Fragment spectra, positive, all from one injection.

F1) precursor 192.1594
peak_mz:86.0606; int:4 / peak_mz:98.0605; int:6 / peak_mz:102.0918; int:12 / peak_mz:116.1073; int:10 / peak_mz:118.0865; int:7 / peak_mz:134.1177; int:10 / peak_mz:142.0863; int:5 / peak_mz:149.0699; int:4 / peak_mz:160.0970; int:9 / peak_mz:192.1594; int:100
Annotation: Ion formula C9H22NO3+; adduct and structure open. Retention time: 1.0 min.
Peak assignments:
  m/z 86.0606 C4H8NO+
  m/z 98.0605 C5H8NO+ loss of C4H14O2
  m/z 102.0918 C5H12NO+ loss of C4H10O2
  m/z 116.1073 C6H14NO+ loss of C3H8O2
  m/z 118.0865 C5H12NO2+ loss of C4H10O
  m/z 134.1177 C6H16NO2+ loss of C3H6O
  m/z 192.1594 C9H22NO3+ (precursor)

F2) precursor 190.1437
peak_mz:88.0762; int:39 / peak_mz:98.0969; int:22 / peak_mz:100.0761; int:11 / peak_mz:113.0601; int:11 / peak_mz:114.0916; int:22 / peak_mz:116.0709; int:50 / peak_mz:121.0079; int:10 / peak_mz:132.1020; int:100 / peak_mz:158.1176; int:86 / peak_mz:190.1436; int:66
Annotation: Ion formula C9H20NO3+; adduct and structure open. Retention time: 1.1 min.
Peak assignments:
  m/z 88.0762 C4H10NO+
  m/z 98.0969 C6H12N+ loss of C3H8O3
  m/z 100.0761 C5H10NO+ loss of C4H10O2
  m/z 113.0601 C6H9O2+ loss of C3H11NO
  m/z 114.0916 C6H12NO+ loss of C3H8O2
  m/z 116.0709 C5H10NO2+ loss of C4H10O
  m/z 132.1020 C6H14NO2+ loss of C3H6O
  m/z 158.1176 C8H16NO2+ loss of CH4O
  m/z 190.1436 C9H20NO3+ (precursor)

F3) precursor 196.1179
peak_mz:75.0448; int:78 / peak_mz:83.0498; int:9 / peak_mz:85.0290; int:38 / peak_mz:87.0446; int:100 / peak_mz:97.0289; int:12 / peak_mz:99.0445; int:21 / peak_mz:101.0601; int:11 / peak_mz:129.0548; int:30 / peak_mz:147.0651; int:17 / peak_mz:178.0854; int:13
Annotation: C7H18NO5+; most likely C7H14O5 as [M+NH4]+. No structure assigned. Likely class: Organooxygen compounds. Retention time: 1.1 min.
Peak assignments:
  m/z 75.0448 C3H7O2+
  m/z 83.0498 C5H7O+
  m/z 85.0290 C4H5O2+
  m/z 87.0446 C4H7O2+
  m/z 97.0289 C5H5O2+ loss of C2H13NO3
  m/z 99.0445 C5H7O2+ loss of C2H11NO3
  m/z 101.0601 C5H9O2+ loss of C2H9NO3
  m/z 129.0548 C6H9O3+ loss of CH9NO2
  m/z 147.0651 C6H11O4+ loss of CH7NO
Ranked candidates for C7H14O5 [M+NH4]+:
  2-(dimethoxymethyl)oxolane-3,4-diol, COC(OC)C1OCC(O)C1O, p=0.04
  5-(hydroxymethyl)-2,4-dimethoxyoxolan-3-ol, COC1OC(CO)C(OC)C1O, p=0.03
  2-(hydroxymethyl)-4,5-dimethoxyoxolan-3-ol, COC1OC(CO)C(O)C1OC, p=0.03
  none of these, p=0.90

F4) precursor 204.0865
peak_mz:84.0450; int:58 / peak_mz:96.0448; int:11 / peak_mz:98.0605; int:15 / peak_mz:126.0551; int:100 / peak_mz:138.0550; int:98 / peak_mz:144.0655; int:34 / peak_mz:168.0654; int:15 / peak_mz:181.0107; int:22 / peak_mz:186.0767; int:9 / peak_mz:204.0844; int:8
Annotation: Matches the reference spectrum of N-acetylglucosamine. Formula C8H15NO6, ion [M+H-H2O]+, structure CC(=O)NC1C(O)OC(CO)C(O)C1O. Retention time: 1.2 min.
Peak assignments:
  m/z 84.0450 C4H6NO+
  m/z 96.0448 C5H6NO+
  m/z 98.0605 C5H8NO+
  m/z 126.0551 C6H8NO2+ loss of C2H6O3
  m/z 138.0550 C7H8NO2+ loss of CH6O3
  m/z 144.0655 C6H10NO3+ loss of C2H4O2
  m/z 168.0654 C8H10NO3+ loss of 2 H2O
  m/z 186.0767 C8H12NO4+ loss of H2O

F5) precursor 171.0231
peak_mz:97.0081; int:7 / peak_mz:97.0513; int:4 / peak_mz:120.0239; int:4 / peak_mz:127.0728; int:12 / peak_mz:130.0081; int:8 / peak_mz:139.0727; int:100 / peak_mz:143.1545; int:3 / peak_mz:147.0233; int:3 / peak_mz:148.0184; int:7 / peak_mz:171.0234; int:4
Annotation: No annotation. Retention time: 1.2 min.

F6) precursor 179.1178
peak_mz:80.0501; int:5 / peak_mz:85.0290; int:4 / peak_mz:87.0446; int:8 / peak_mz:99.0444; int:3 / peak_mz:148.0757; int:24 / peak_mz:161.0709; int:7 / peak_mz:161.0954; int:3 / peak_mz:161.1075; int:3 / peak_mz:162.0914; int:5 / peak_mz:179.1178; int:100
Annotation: Ion formula C10H15N2O+; adduct and structure open. Retention time: 1.2 min.
Peak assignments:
  m/z 80.0501 C5H6N+ loss of C5H9NO
  m/z 148.0757 C9H10NO+ loss of CH5N
  m/z 161.1075 C10H13N2+ loss of H2O
  m/z 162.0914 C10H12NO+ loss of NH3
  m/z 179.1178 C10H15N2O+ (precursor)

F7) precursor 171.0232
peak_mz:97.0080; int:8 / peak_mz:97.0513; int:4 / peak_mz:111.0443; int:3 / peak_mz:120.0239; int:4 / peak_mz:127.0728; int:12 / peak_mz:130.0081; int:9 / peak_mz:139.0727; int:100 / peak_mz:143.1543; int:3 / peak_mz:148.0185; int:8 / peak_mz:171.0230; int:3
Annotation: No confident match or formula. Retention time: 1.3 min.

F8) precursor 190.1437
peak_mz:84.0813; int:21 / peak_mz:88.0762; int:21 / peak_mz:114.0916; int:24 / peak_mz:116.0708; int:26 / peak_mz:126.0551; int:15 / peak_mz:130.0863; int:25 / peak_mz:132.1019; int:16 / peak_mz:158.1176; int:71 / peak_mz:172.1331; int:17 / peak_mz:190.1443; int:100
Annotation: Ion formula C9H20NO3+; adduct and structure open. Retention time: 1.4 min.
Peak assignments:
  m/z 84.0813 C5H10N+
  m/z 88.0762 C4H10NO+
  m/z 114.0916 C6H12NO+ loss of C3H8O2
  m/z 116.0708 C5H10NO2+ loss of C4H10O
  m/z 130.0863 C6H12NO2+ loss of C3H8O
  m/z 132.1019 C6H14NO2+ loss of C3H6O
  m/z 158.1176 C8H16NO2+ loss of CH4O
  m/z 172.1331 C9H18NO2+ loss of H2O
  m/z 190.1443 C9H20NO3+ (precursor)

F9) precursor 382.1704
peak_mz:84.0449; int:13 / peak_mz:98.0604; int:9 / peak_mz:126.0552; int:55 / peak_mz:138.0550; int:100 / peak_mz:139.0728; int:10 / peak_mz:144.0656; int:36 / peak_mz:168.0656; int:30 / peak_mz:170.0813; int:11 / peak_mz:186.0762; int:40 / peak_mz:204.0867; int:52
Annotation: C15H28NO10+; most likely C15H27NO10 as [M+H]+. No structure assigned. Likely class: Organooxygen compounds. Retention time: 1.4 min.
Peak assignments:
  m/z 84.0449 C4H6NO+
  m/z 98.0604 C5H8NO+
  m/z 126.0552 C6H8NO2+
  m/z 138.0550 C7H8NO2+
  m/z 144.0656 C6H10NO3+
  m/z 168.0656 C8H10NO3+
  m/z 170.0813 C8H12NO3+
  m/z 186.0762 C8H12NO4+
  m/z 204.0867 C8H14NO5+

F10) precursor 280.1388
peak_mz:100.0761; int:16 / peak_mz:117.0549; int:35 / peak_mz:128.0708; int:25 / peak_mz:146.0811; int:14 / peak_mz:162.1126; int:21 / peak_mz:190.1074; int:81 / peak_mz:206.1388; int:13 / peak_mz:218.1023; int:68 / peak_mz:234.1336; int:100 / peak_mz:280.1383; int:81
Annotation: C11H22NO7+; most likely C11H21NO7 as [M+H]+. No structure assigned. Retention time: 1.4 min.
Peak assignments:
  m/z 100.0761 C5H10NO+
  m/z 117.0549 C5H9O3+
  m/z 128.0708 C6H10NO2+
  m/z 146.0811 C6H12NO3+
  m/z 162.1126 C7H16NO3+
  m/z 190.1074 C8H16NO4+ loss of C3H6O3
  m/z 206.1388 C9H20NO4+ loss of C2H2O3
  m/z 218.1023 C9H16NO5+ loss of C2H6O2
  m/z 234.1336 C10H20NO5+ loss of CH2O2
  m/z 280.1383 C11H22NO7+ (precursor)

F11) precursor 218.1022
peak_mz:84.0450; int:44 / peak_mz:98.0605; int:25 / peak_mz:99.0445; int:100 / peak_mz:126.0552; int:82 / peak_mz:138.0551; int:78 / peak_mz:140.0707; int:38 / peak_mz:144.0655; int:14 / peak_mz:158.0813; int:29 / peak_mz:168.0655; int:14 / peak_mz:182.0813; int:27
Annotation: Ion formula C9H16NO5+; adduct and structure open. Possibly an in-source product of F10. Retention time: 1.5 min.
Peak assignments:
  m/z 84.0450 C4H6NO+
  m/z 98.0605 C5H8NO+
  m/z 99.0445 C5H7O2+
  m/z 126.0552 C6H8NO2+ loss of C3H8O3
  m/z 138.0551 C7H8NO2+ loss of C2H8O3
  m/z 140.0707 C7H10NO2+ loss of C2H6O3
  m/z 144.0655 C6H10NO3+ loss of C3H6O2
  m/z 158.0813 C7H12NO3+ loss of C2H4O2
  m/z 168.0655 C8H10NO3+ loss of CH6O2
  m/z 182.0813 C9H12NO3+ loss of 2 H2O

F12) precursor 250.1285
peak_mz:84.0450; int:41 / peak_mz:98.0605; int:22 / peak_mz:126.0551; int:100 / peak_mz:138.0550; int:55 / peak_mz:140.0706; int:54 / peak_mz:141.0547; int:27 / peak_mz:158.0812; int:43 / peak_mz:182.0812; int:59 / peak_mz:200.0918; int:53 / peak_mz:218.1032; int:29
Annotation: C10H20NO6+; most likely C10H19NO6 as [M+H]+. No structure assigned. Likely class: Organooxygen compounds. Retention time: 1.6 min.
Peak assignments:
  m/z 84.0450 C4H6NO+
  m/z 98.0605 C5H8NO+
  m/z 126.0551 C6H8NO2+
  m/z 138.0550 C7H8NO2+
  m/z 140.0706 C7H10NO2+
  m/z 141.0547 C7H9O3+
  m/z 158.0812 C7H12NO3+ loss of C3H8O3
  m/z 182.0812 C9H12NO3+ loss of CH8O3
  m/z 200.0918 C9H14NO4+ loss of CH6O2
  m/z 218.1032 C9H16NO5+ loss of CH4O

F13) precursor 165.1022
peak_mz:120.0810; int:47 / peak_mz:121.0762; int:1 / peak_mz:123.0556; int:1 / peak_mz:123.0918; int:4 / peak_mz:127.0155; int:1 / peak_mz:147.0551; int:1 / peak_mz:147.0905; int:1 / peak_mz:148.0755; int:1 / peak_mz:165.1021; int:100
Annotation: Ion formula C9H13N2O+; adduct and structure open. Retention time: 1.6 min.
Peak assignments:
  m/z 120.0810 C8H10N+ loss of CH3NO
  m/z 123.0918 C7H11N2+ loss of C2H2O
  m/z 165.1021 C9H13N2O+ (precursor)

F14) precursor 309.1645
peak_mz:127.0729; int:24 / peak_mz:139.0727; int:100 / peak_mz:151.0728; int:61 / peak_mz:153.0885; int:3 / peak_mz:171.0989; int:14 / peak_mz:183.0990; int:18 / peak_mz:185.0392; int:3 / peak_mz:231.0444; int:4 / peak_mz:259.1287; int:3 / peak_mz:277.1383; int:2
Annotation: Unknown. Retention time: 1.6 min.

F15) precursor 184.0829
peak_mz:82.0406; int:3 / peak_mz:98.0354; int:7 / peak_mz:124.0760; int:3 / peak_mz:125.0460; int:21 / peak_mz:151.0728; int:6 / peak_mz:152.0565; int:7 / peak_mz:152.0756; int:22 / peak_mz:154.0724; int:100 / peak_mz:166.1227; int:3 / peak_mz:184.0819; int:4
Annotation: Ion formula C6H10N5O2+; adduct and structure open. Retention time: 1.7 min.
Peak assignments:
  m/z 98.0354 C3H4N3O+ loss of C3H6N2O
  m/z 125.0460 C4H5N4O+ loss of C2H5NO
  m/z 152.0565 C5H6N5O+ loss of CH4O
  m/z 154.0724 C5H8N5O+ loss of CH2O
  m/z 184.0819 C6H10N5O2+ (precursor)

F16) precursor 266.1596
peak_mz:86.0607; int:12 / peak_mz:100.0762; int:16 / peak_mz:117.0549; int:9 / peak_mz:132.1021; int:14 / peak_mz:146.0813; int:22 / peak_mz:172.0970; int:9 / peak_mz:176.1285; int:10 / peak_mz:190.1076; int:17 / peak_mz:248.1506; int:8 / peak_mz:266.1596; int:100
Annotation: Ion formula C11H24NO6+; adduct and structure open. Retention time: 1.8 min.
Peak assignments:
  m/z 86.0607 C4H8NO+
  m/z 100.0762 C5H10NO+
  m/z 117.0549 C5H9O3+
  m/z 132.1021 C6H14NO2+
  m/z 146.0813 C6H12NO3+
  m/z 172.0970 C8H14NO3+ loss of C3H10O3
  m/z 176.1285 C8H18NO3+ loss of C3H6O3
  m/z 190.1076 C8H16NO4+ loss of C3H8O2
  m/z 248.1506 C11H22NO5+ loss of H2O
  m/z 266.1596 C11H24NO6+ (precursor)

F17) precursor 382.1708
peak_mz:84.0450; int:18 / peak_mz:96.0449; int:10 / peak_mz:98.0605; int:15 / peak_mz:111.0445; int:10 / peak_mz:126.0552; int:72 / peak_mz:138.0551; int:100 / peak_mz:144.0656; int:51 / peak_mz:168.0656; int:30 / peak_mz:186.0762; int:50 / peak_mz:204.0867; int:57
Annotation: C15H28NO10+; most likely C15H27NO10 as [M+H]+. No structure assigned. Likely class: Organooxygen compounds. Retention time: 1.8 min.
Peak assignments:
  m/z 84.0450 C4H6NO+
  m/z 96.0449 C5H6NO+
  m/z 98.0605 C5H8NO+
  m/z 111.0445 C6H7O2+
  m/z 126.0552 C6H8NO2+
  m/z 138.0551 C7H8NO2+
  m/z 144.0656 C6H10NO3+
  m/z 168.0656 C8H10NO3+
  m/z 186.0762 C8H12NO4+
  m/z 204.0867 C8H14NO5+

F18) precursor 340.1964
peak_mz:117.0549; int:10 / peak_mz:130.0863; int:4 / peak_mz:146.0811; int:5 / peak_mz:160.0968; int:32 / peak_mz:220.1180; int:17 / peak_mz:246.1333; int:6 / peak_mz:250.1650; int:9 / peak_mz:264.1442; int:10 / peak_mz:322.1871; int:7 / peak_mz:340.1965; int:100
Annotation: Ion formula C14H30NO8+; adduct and structure open. Retention time: 1.9 min.
Peak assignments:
  m/z 117.0549 C5H9O3+
  m/z 130.0863 C6H12NO2+
  m/z 146.0811 C6H12NO3+
  m/z 160.0968 C7H14NO3+
  m/z 220.1180 C9H18NO5+
  m/z 246.1333 C11H20NO5+ loss of C3H10O3
  m/z 250.1650 C11H24NO5+ loss of C3H6O3
  m/z 264.1442 C11H22NO6+ loss of C3H8O2
  m/z 322.1871 C14H28NO7+ loss of H2O
  m/z 340.1965 C14H30NO8+ (precursor)

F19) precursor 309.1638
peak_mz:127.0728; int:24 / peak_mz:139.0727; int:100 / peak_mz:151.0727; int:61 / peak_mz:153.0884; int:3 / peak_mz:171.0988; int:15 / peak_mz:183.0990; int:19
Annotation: Unknown. Retention time: 1.9 min.

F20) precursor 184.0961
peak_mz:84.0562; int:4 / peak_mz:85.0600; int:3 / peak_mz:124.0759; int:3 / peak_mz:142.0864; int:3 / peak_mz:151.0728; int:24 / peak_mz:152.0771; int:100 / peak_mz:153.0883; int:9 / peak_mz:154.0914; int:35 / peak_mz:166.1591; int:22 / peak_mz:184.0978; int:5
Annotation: No confident match or formula. Retention time: 1.9 min.

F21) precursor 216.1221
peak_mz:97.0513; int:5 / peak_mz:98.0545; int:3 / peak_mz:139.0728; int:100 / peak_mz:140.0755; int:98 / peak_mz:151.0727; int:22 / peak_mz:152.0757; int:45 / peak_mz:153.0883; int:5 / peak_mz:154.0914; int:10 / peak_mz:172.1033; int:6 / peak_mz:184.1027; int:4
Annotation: Unknown. Retention time: 1.9 min.

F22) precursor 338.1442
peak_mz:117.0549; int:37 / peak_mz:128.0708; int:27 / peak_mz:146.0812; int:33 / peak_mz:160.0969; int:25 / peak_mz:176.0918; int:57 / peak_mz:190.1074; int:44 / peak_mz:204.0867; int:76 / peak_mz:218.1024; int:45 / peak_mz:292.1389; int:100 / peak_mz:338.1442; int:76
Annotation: Ion formula probably C13H24NO9+. Retention time: 2.0 min.
Peak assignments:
  m/z 117.0549 C5H9O3+
  m/z 128.0708 C6H10NO2+
  m/z 146.0812 C6H12NO3+
  m/z 160.0969 C7H14NO3+
  m/z 176.0918 C7H14NO4+
  m/z 190.1074 C8H16NO4+
  m/z 204.0867 C8H14NO5+
  m/z 218.1024 C9H16NO5+
  m/z 292.1389 C12H22NO7+ loss of CH2O2
  m/z 338.1442 C13H24NO9+ (precursor)

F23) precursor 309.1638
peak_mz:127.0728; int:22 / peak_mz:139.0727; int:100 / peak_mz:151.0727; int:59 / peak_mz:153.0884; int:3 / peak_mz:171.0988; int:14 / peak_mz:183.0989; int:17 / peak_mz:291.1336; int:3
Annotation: Unassigned. Retention time: 2.1 min.

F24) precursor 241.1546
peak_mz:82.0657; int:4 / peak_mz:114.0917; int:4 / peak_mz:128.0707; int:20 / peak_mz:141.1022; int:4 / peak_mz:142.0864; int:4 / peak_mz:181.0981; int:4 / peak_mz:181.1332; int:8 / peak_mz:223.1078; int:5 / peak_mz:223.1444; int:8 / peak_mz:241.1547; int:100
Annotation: Ion formula C12H21N2O3+; adduct and structure open. Likely class: Carboxylic acids and derivatives. Retention time: 2.2 min.
Peak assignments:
  m/z 82.0657 C5H8N+
  m/z 114.0917 C6H12NO+
  m/z 128.0707 C6H10NO2+
  m/z 141.1022 C7H13N2O+
  m/z 142.0864 C7H12NO2+ loss of C5H9NO
  m/z 181.0981 C9H13N2O2+ loss of C3H8O
  m/z 181.1332 C10H17N2O+ loss of C2H4O2
  m/z 223.1444 C12H19N2O2+ loss of H2O
  m/z 241.1547 C12H21N2O3+ (precursor)

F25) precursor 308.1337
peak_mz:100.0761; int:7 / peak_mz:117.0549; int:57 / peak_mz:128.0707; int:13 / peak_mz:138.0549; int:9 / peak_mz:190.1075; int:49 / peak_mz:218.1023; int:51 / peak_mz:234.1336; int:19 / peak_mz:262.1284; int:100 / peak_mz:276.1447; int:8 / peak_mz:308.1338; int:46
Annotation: Ion formula C12H22NO8+; adduct and structure open. Likely class: Carboxylic acids and derivatives. Retention time: 2.2 min.
Peak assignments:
  m/z 100.0761 C5H10NO+
  m/z 117.0549 C5H9O3+
  m/z 128.0707 C6H10NO2+
  m/z 138.0549 C7H8NO2+
  m/z 190.1075 C8H16NO4+
  m/z 218.1023 C9H16NO5+ loss of C3H6O3
  m/z 234.1336 C10H20NO5+ loss of C2H2O3
  m/z 262.1284 C11H20NO6+ loss of CH2O2
  m/z 308.1338 C12H22NO8+ (precursor)

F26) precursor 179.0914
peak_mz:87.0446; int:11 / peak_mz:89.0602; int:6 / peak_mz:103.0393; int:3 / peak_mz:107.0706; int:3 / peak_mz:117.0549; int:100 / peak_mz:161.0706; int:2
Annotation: C7H15O5+; most likely C7H14O5 as [M+H]+. No structure assigned. Retention time: 2.2 min.
Peak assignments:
  m/z 87.0446 C4H7O2+ loss of C3H8O3
  m/z 89.0602 C4H9O2+ loss of C3H6O3
  m/z 117.0549 C5H9O3+ loss of C2H6O2
Ranked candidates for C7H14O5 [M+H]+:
  2-(2-hydroxyethoxy)ethyl 2-methoxyacetate, COCC(=O)OCCOCCO, p=0.17
  none of these, p=0.83

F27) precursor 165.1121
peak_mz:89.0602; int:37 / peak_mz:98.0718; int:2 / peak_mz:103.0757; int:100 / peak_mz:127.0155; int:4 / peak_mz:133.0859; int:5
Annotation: Ion formula C7H17O4+; adduct and structure open. Retention time: 2.3 min.
Peak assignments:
  m/z 89.0602 C4H9O2+ loss of C3H8O2
  m/z 103.0757 C5H11O2+ loss of C2H6O2
  m/z 133.0859 C6H13O3+ loss of CH4O

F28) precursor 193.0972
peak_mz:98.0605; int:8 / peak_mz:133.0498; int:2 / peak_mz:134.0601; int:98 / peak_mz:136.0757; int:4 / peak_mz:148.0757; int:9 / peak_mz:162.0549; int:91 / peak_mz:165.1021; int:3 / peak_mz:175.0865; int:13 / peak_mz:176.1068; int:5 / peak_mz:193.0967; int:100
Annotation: Level 3: related to the [M+H]+ ion of cotinine, CN1C(=O)CCC1c1cccnc1, with +O (+15.9949 Da). That gives C10H12N2O2 ([M+H]+). The scaffold is a hypothesis. Retention time: 2.3 min.
Peak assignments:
  m/z 134.0601 C8H8NO+ loss of C2H5NO
  m/z 136.0757 C8H10NO+ loss of C2H3NO
  m/z 148.0757 C9H10NO+ loss of CH3NO
  m/z 162.0549 C9H8NO2+ loss of CH5N
  m/z 165.1021 C9H13N2O+ loss of CO
  m/z 175.0865 C10H11N2O+ loss of H2O
  m/z 193.0967 C10H13N2O2+ (precursor)

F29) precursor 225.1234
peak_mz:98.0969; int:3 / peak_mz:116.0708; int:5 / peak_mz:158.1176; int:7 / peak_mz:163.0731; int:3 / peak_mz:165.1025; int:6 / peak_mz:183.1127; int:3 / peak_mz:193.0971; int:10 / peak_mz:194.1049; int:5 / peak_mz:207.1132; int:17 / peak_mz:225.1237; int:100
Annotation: C11H17N2O3+; most likely C11H16N2O3 as [M+H]+. No structure assigned. Retention time: 2.4 min.
Peak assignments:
  m/z 98.0969 C6H12N+
  m/z 116.0708 C5H10NO2+
  m/z 158.1176 C8H16NO2+ loss of C3HNO
  m/z 165.1025 C9H13N2O+ loss of C2H4O2
  m/z 183.1127 C9H15N2O2+ loss of C2H2O
  m/z 193.0971 C10H13N2O2+ loss of CH4O
  m/z 194.1049 C10H14N2O2+•
  m/z 207.1132 C11H15N2O2+ loss of H2O
  m/z 225.1237 C11H17N2O3+ (precursor)

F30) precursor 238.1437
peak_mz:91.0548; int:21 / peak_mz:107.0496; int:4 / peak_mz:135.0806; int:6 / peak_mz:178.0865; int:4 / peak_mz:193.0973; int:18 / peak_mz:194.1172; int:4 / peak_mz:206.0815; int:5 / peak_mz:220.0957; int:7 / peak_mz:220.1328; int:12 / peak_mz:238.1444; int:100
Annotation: C13H20NO3+; most likely C13H19NO3 as [M+H]+. No structure assigned. Retention time: 2.4 min.
Peak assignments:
  m/z 91.0548 C7H7+
  m/z 107.0496 C7H7O+
  m/z 135.0806 C9H11O+
  m/z 178.0865 C10H12NO2+ loss of C3H8O
  m/z 194.1172 C11H16NO2+ loss of C2H4O
  m/z 220.1328 C13H18NO2+ loss of H2O
  m/z 238.1444 C13H20NO3+ (precursor)

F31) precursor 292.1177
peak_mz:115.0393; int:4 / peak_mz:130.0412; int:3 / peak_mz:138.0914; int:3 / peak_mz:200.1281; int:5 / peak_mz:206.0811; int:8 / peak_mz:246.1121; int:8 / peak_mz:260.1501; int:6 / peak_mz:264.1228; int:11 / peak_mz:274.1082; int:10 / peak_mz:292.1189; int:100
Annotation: Ion formula C15H18NO5+; adduct and structure open. Retention time: 2.4 min.
Peak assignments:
  m/z 115.0393 C5H7O3+
  m/z 130.0412 C9H6O+•
  m/z 138.0914 C8H12NO+
  m/z 206.0811 C11H12NO3+ loss of C4H6O2
  m/z 246.1121 C14H16NO3+ loss of CH2O2
  m/z 264.1228 C14H18NO4+ loss of CO
  m/z 274.1082 C15H16NO4+ loss of H2O
  m/z 292.1189 C15H18NO5+ (precursor)

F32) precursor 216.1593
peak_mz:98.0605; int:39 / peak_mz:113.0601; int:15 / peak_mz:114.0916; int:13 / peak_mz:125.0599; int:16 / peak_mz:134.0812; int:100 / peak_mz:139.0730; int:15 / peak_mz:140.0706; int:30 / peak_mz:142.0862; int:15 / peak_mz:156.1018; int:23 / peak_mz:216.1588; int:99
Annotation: C11H22NO3+; most likely C11H21NO3 as [M+H]+. No structure assigned. Retention time: 2.5 min.
Peak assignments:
  m/z 98.0605 C5H8NO+
  m/z 113.0601 C6H9O2+
  m/z 114.0916 C6H12NO+
  m/z 134.0812 C5H12NO3+ loss of C6H10
  m/z 142.0862 C7H12NO2+ loss of C4H10O
  m/z 156.1018 C8H14NO2+ loss of C3H8O
  m/z 216.1588 C11H22NO3+ (precursor)

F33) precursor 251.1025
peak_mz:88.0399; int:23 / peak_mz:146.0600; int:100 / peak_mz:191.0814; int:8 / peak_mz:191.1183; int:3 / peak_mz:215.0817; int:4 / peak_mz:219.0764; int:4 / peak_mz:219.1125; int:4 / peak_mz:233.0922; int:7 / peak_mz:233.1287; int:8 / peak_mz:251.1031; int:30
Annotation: C12H15N2O4+; most likely C12H14N2O4 as [M+H]+. No structure assigned. Retention time: 2.5 min.
Peak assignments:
  m/z 88.0399 C3H6NO2+
  m/z 146.0600 C9H8NO+
  m/z 191.0814 C10H11N2O2+ loss of C2H4O2
  m/z 215.0817 C12H11N2O2+ loss of 2 H2O
  m/z 219.0764 C11H11N2O3+ loss of CH4O
  m/z 233.0922 C12H13N2O3+ loss of H2O
  m/z 251.1031 C12H15N2O4+ (precursor)
Ranked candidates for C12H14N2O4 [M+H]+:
  COC(=O)C(N)CC1(O)C(=O)Nc2ccccc21 (in silico), p=0.10
  none of these, p=0.90

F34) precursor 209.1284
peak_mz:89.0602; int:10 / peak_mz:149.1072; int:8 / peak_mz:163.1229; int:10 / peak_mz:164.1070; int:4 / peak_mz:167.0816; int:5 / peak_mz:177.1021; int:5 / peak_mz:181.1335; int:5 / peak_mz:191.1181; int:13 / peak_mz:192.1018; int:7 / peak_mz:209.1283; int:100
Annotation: Ion formula C11H17N2O2+; adduct and structure open. Retention time: 2.5 min.
Peak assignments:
  m/z 149.1072 C9H13N2+ loss of C2H4O2
  m/z 163.1229 C10H15N2+ loss of CH2O2
  m/z 164.1070 C10H14NO+ loss of CH3NO
  m/z 167.0816 C8H11N2O2+ loss of C3H6
  m/z 177.1021 C10H13N2O+ loss of CH4O
  m/z 181.1335 C10H17N2O+ loss of CO
  m/z 191.1181 C11H15N2O+ loss of H2O
  m/z 192.1018 C11H14NO2+ loss of NH3
  m/z 209.1283 C11H17N2O2+ (precursor)

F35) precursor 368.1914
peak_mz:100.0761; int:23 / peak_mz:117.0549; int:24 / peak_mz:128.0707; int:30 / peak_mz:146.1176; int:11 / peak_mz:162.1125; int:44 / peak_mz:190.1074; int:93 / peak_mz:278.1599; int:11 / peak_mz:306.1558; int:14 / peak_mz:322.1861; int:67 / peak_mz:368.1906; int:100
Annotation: Ion formula C15H30NO9+; adduct and structure open. Retention time: 2.5 min.
Peak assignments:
  m/z 100.0761 C5H10NO+
  m/z 117.0549 C5H9O3+
  m/z 128.0707 C6H10NO2+
  m/z 146.1176 C7H16NO2+
  m/z 162.1125 C7H16NO3+
  m/z 190.1074 C8H16NO4+
  m/z 278.1599 C12H24NO6+ loss of C3H6O3
  m/z 306.1558 C13H24NO7+ loss of C2H6O2
  m/z 322.1861 C14H28NO7+ loss of CH2O2
  m/z 368.1906 C15H30NO9+ (precursor)

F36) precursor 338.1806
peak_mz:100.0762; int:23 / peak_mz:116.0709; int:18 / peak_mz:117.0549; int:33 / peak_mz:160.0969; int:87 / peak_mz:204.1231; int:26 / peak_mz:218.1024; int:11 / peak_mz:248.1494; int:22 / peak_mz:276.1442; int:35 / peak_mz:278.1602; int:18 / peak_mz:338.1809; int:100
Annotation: C14H28NO8+; most likely C14H27NO8 as [M+H]+. No structure assigned. Likely class: Carboxylic acids and derivatives. Retention time: 2.6 min.
Peak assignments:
  m/z 100.0762 C5H10NO+
  m/z 116.0709 C5H10NO2+
  m/z 117.0549 C5H9O3+
  m/z 160.0969 C7H14NO3+
  m/z 204.1231 C9H18NO4+
  m/z 218.1024 C9H16NO5+
  m/z 248.1494 C11H22NO5+ loss of C3H6O3
  m/z 276.1442 C12H22NO6+ loss of C2H6O2
  m/z 278.1602 C12H24NO6+ loss of C2H4O2
  m/z 338.1809 C14H28NO8+ (precursor)

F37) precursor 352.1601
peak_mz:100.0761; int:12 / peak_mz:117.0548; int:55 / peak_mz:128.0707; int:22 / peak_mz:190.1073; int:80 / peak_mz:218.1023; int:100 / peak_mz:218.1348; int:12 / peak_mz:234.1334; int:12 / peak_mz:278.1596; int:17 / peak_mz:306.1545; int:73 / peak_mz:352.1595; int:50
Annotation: Ion formula C14H26NO9+; adduct and structure open. Likely class: Carboxylic acids and derivatives. Retention time: 2.7 min.
Peak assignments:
  m/z 100.0761 C5H10NO+
  m/z 117.0548 C5H9O3+
  m/z 128.0707 C6H10NO2+
  m/z 190.1073 C8H16NO4+
  m/z 218.1023 C9H16NO5+
  m/z 234.1334 C10H20NO5+
  m/z 278.1596 C12H24NO6+ loss of C2H2O3
  m/z 306.1545 C13H24NO7+ loss of CH2O2
  m/z 352.1595 C14H26NO9+ (precursor)

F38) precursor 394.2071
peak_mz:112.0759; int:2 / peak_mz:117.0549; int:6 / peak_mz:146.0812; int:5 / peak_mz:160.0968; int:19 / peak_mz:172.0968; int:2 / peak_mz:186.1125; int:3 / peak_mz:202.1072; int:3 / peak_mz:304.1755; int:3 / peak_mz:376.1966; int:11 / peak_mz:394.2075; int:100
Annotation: Ion formula C17H32NO9+; adduct and structure open. Another ion of the same compound would help confirm this. Retention time: 2.7 min.
Peak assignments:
  m/z 112.0759 C6H10NO+
  m/z 117.0549 C5H9O3+
  m/z 146.0812 C6H12NO3+
  m/z 160.0968 C7H14NO3+
  m/z 172.0968 C8H14NO3+
  m/z 186.1125 C9H16NO3+
  m/z 202.1072 C9H16NO4+
  m/z 304.1755 C14H26NO6+ loss of C3H6O3
  m/z 376.1966 C17H30NO8+ loss of H2O
  m/z 394.2075 C17H32NO9+ (precursor)

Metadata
Source given for the study: environmental samples
Acquired on: Q Exactive
Preparation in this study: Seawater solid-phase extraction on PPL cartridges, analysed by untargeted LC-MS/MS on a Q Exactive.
Material: coastal sea water DOM
Extract: PPL solid-phase extraction
Data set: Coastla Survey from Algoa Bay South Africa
